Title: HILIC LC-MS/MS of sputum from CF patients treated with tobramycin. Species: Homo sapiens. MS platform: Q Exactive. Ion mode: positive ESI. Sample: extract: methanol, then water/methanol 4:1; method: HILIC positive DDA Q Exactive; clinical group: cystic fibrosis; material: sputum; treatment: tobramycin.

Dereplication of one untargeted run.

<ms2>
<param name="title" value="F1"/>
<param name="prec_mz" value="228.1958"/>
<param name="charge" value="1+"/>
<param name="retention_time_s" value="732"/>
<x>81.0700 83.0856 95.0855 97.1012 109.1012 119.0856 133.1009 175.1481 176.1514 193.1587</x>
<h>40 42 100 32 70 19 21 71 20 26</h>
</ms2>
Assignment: Composition C13H26NO2+; not identified further. Likely class: Fatty Acyls. (p = 1.00).
Peaks:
81.0700 C6H9+
83.0856 C6H11+
95.0855 C7H11+
97.1012 C7H13+
109.1012 C8H13+
119.0856 C9H11+
133.1009 C10H13+
175.1481 C13H19+
193.1587 C13H21O+

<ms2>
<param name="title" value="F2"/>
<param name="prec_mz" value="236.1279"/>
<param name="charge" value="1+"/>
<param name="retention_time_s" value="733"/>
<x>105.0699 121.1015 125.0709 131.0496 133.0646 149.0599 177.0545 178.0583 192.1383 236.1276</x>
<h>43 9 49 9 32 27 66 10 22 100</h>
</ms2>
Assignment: Composition C13H18NO3+; not identified further. (p = 1.00).
Peaks:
105.0699 C8H9+
121.1015 C9H13+
131.0496 C9H7O+
133.0646 C9H9O+
149.0599 C9H9O2+
177.0545 C10H9O3+
192.1383 C12H18NO+
236.1276 C13H18NO3+ precursor

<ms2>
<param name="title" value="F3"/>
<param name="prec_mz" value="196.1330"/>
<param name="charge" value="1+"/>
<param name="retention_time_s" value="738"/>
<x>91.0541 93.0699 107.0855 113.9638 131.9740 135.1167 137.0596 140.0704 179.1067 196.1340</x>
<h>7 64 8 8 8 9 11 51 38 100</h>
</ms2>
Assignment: Composition C11H18NO2+; not identified further. (p = 0.99).
Peaks:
91.0541 C7H7+
93.0699 C7H9+
107.0855 C8H11+
135.1167 C10H15+
137.0596 C8H9O2+
140.0704 C7H10NO2+
179.1067 C11H15O2+
196.1340 C11H18NO2+ precursor

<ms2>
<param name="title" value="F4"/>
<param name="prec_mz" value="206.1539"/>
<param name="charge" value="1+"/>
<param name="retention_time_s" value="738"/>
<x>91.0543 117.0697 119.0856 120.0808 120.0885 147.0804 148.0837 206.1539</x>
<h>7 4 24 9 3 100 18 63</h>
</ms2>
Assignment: Composition C13H20NO+; not identified further. (p = 1.00).
Peaks:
91.0543 C7H7+
119.0856 C9H11+
120.0808 C8H10N+
147.0804 C10H11O+
206.1539 C13H20NO+ precursor
Candidates, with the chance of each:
CC(=O)c1ccc(CC[N+](C)(C)C)cc1 as [M]+ (in silico): 0.13
CCCNC1CCc2c(O)cccc2C1 as [M+H]+: 0.13
other: 0.74

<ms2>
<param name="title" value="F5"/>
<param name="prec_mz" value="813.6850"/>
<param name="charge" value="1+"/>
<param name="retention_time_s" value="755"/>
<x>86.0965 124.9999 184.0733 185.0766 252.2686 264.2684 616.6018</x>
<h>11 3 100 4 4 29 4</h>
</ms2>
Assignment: Fragments are those of a sphingomyelin. Mass fits SM 42:2;O2, C47H93N2O6P, as [M+H]+.
Peaks:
86.0965 C5H12N+
184.0733 C5H15NO4P+
264.2684 C18H34N+

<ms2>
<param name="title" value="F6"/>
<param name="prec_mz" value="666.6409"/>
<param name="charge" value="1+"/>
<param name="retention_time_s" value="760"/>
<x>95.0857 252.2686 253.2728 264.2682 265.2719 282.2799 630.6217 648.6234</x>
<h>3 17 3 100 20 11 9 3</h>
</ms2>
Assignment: Likely formula C42H83NO4 ([M+H]+, ion C42H84NO4+). Likely class: Sphingolipids. (p = 0.98).
Peaks:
252.2686 C17H34N+
264.2682 C18H34N+
282.2799 C18H36NO+

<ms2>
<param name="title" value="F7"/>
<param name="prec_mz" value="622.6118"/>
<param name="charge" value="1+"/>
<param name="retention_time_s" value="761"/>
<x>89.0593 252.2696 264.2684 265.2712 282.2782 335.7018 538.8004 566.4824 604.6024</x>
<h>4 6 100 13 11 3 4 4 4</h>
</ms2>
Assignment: Level 3: Cer 18:1;O2/22:0 | C40H79NO3 | [M+H]+. Double-bond positions are not determined.
Peaks:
264.2684 C18H34N+
282.2782 C18H36NO+
604.6024 C40H78NO2+

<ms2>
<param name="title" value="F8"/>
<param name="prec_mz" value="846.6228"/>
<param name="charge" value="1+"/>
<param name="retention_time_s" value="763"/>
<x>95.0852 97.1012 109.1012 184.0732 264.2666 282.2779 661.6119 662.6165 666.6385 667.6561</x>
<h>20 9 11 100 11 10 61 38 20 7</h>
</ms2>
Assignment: Lipid: PS 40:1 (C46H88NO10P, [M+H]+).
Peaks:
95.0852 C7H11+
97.1012 C7H13+
109.1012 C8H13+
282.2779 C18H36NO+
661.6119 C43H81O4+
666.6385 C42H84NO4+

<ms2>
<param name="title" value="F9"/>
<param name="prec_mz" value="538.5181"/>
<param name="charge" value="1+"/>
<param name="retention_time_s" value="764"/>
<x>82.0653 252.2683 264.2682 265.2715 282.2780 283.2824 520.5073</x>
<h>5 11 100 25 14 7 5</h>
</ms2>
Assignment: [M+H]+ of Cer 18:1;O2/16:0, C34H67NO3 (rule-based lipid annotation). Double-bond positions are not determined.
Peaks:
82.0653 C5H8N+
252.2683 C17H34N+
264.2682 C18H34N+
282.2780 C18H36NO+
520.5073 C34H66NO2+

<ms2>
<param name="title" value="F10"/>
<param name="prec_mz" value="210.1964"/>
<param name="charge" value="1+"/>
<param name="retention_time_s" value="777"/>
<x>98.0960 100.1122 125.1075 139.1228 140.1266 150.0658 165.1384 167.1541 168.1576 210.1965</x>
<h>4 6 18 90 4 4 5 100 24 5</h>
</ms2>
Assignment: Composition C12H24N3+; not identified further. (p = 0.93).
Peaks:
100.1122 C6H14N+
125.1075 C7H13N2+
139.1228 C8H15N2+
165.1384 C10H17N2+
167.1541 C10H19N2+
210.1965 C12H24N3+ precursor
